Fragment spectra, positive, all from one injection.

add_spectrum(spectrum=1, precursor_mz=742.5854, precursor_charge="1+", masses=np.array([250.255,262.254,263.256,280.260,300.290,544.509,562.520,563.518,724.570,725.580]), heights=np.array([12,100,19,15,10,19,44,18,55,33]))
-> Likely formula C42H79NO9 ([M+H]+, ion C42H80NO9+). (p = 0.99). Retention time: 545 s.
Peak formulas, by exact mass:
- 262.254 C18H32N+
- 300.290 C18H38NO2+
- 544.509 C36H66NO2+
- 562.520 C36H68NO3+
- 563.518 C40H67O+
- 724.570 C42H78NO8+ (H2O lost)
- 725.580 C42H79NO8+•

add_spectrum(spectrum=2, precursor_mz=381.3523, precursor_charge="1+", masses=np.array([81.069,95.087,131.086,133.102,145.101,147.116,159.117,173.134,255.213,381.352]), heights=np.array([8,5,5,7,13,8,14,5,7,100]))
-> Ion formula C28H45+; adduct and structure open. (p = 0.97). Retention time: 486 s.
Peak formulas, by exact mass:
- 81.069 C6H9+
- 131.086 C10H11+
- 133.102 C10H13+
- 145.101 C11H13+
- 147.116 C11H15+
- 159.117 C12H15+
- 381.352 precursor

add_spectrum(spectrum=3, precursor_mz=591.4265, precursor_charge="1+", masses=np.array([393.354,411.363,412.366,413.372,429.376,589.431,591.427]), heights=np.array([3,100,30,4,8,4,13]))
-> Likely formula C35H58O7 ([M+H]+, ion C35H59O7+). (p = 0.95). Retention time: 429 s.
Ranked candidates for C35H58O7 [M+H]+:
- CCC(CCC(C)C1CCC2C3C(=O)C=C4CC(OC5OC(CO)C(O)C(O)C5O)CCC4(C)C3CCC12C)C(C)C, p=0.47
- something else, p=0.53
Peak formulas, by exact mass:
- 411.363 C29H47O+
- 591.427 precursor

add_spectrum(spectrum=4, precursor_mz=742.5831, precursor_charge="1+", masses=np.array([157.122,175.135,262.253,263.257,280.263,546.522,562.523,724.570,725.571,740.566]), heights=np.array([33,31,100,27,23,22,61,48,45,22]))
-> Likely formula C42H79NO9 ([M+H]+, ion C42H80NO9+). Likely class: Sphingolipids. (p = 0.93). Retention time: 543 s.
Peak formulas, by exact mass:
- 157.122 C9H17O2+
- 175.135 C12H17N+•
- 262.253 C18H32N+
- 280.263 C18H34NO+
- 546.522 C36H68NO2+
- 724.570 C42H78NO8+ (H2O lost)

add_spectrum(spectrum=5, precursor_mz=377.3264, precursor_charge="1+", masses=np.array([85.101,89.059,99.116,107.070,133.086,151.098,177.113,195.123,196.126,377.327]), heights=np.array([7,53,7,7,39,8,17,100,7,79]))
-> Ion formula C21H45O5+; adduct and structure open. Likely class: Organooxygen compounds. (p = 1.00). Retention time: 409 s.
Peak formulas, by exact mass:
- 85.101 C6H13+
- 107.070 C4H11O3+
- 195.123 C8H19O5+
- 377.327 precursor

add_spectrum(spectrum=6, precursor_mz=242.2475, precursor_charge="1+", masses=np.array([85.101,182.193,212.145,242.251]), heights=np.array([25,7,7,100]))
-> Ion formula C15H32NO+; adduct and structure open. (p = 0.98). Retention time: 449 s.
Peak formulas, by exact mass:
- 85.101 C6H13+

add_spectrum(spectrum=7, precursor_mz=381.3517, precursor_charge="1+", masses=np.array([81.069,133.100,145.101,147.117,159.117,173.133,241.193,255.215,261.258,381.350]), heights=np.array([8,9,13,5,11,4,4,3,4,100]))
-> Ion formula C28H45+; adduct and structure open. (p = 0.97). Retention time: 485 s.
Peak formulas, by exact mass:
- 81.069 C6H9+
- 145.101 C11H13+
- 147.117 C11H15+
- 159.117 C12H15+
- 173.133 C13H17+
- 261.258 C19H33+
- 381.350 precursor

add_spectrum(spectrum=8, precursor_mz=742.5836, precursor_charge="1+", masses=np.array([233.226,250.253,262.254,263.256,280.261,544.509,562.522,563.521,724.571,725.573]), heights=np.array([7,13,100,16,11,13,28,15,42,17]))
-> Likely formula C42H79NO9 ([M+H]+, ion C42H80NO9+). (p = 0.98). Retention time: 542 s.
Peak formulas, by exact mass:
- 233.226 C17H29+
- 250.253 C17H32N+
- 262.254 C18H32N+
- 544.509 C36H66NO2+
- 724.571 C42H78NO8+ (H2O lost)

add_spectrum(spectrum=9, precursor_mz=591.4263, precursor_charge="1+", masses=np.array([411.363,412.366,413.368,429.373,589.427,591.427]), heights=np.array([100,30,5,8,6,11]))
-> Likely formula C35H58O7 ([M+H]+, ion C35H59O7+). (p = 0.95). Retention time: 427 s.
Ranked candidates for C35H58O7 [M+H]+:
- CCC(CCC(C)C1CCC2C3C(=O)C=C4CC(OC5OC(CO)C(O)C(O)C5O)CCC4(C)C3CCC12C)C(C)C, p=0.47
- something else, p=0.53
Peak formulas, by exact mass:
- 411.363 C29H47O+
- 429.373 C29H49O2+
- 591.427 precursor

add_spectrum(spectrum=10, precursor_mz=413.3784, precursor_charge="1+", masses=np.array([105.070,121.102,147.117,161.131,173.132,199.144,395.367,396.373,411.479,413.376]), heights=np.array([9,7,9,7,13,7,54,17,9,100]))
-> Ion formula C29H49O+; adduct and structure open. Likely class: Steroids and steroid derivatives. (p = 1.00). Retention time: 470 s.
Ranked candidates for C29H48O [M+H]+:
- CC(C)CCCC(C)C1CCC2C3=CC=C4C(C)(C)C(O)CCC4(C)C3CCC21C, p=0.08
- CC(C)CCCC(C)C1CCC2C3=CC=C4CCC(O)CCC4(C)C(CCC21C)C3, p=0.06
- something else, p=0.86
Peak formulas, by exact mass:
- 105.070 C8H9+
- 121.102 C9H13+
- 147.117 C11H15+
- 173.132 C13H17+
- 395.367 C29H47+ (H2O lost)
- 413.376 precursor

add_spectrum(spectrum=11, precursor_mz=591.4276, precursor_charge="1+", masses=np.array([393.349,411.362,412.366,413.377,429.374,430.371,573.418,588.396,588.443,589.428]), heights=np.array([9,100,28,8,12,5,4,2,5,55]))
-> Likely formula C35H58O7 ([M+H]+, ion C35H59O7+). (p = 0.92). Retention time: 427 s.
Ranked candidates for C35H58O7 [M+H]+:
- CCC(CCC(C)C1CCC2C3C(=O)C=C4CC(OC5OC(CO)C(O)C(O)C5O)CCC4(C)C3CCC12C)C(C)C, p=0.47
- something else, p=0.53
Peak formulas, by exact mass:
- 393.349 C29H45+
- 411.362 C29H47O+
- 413.377 C29H49O+
- 429.374 C29H49O2+

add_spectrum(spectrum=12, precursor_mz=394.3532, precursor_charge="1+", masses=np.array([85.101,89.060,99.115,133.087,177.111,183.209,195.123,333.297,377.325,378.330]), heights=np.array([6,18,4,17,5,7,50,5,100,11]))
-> Likely formula C21H44O5 ([M+NH4]+, ion C21H48NO5+). (p = 0.92). Retention time: 409 s.
Ranked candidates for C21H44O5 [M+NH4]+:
- 2-[2-[2-(2-tridecoxyethoxy)ethoxy]ethoxy]ethanol, CCCCCCCCCCCCCOCCOCCOCCOCCO, p=0.26
- 2-[2-[2-[2-(11-methyldodecoxy)ethoxy]ethoxy]ethoxy]ethanol, CC(C)CCCCCCCCCCOCCOCCOCCOCCO, p=0.03
- something else, p=0.71
Peak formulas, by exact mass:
- 85.101 C6H13+
- 195.123 C8H19O5+
- 377.325 C21H45O5+ (NH3 lost)

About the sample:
Source: Homo sapiens
Mass spectrometer: maXis
Preparation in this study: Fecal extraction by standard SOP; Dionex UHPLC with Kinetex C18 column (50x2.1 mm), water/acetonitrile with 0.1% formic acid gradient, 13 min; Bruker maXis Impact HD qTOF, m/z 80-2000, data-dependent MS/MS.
Sample metadata: material: feces
Title: Danone fermentation study
MassIVE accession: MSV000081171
